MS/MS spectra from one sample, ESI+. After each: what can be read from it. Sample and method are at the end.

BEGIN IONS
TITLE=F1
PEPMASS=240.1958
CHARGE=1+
81.0700 215 C6H9+
83.0857 148 C6H11+
95.0855 410 C7H11+
97.1012 163 C7H13+
121.1012 267
138.1277 148 C9H16N+
177.1637 233 C13H21+ loss of CH5NO2
194.1903 663 C13H24N+ loss of CH2O2
222.1851 169 C14H24NO+ loss of H2O
240.1958 999 C14H26NO2+ precursor
END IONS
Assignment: The ion is C14H26NO2+. Retention 8.2 min.

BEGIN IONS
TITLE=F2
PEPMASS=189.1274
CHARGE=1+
105.0699 51 C8H9+ loss of C5H8O
119.0856 79 C9H11+ loss of C4H6O
133.1012 313 C10H13+ loss of C3H4O
143.0856 196 C11H11+ loss of C2H6O
156.0934 162 C12H12+•
160.0883 137 C11H12O+•
161.0962 894 C11H13O+ loss of C2H4
161.1324 131 C12H17+ loss of CO
171.1168 402 C13H15+ loss of H2O
189.1274 999 C13H17O+ precursor
END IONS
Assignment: The ion is C13H17O+. Retention 8.2 min.

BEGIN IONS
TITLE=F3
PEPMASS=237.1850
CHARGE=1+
97.0648 610 C6H9O+
105.0335 546 C7H5O+
107.0855 298 C8H11+
115.0753 999 C6H11O2+
147.1168 226 C11H15+ loss of C4H10O2
159.1169 257 C12H15+ loss of C3H10O2
163.0753 389
219.1387 257
219.1745 280 C15H23O+ loss of H2O
237.1852 550 C15H25O2+ precursor
END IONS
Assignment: The ion is C15H25O2+. Retention 8.2 min.

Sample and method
Source given for the study: environmental samples
Mass spectrometer: Q Exactive
Study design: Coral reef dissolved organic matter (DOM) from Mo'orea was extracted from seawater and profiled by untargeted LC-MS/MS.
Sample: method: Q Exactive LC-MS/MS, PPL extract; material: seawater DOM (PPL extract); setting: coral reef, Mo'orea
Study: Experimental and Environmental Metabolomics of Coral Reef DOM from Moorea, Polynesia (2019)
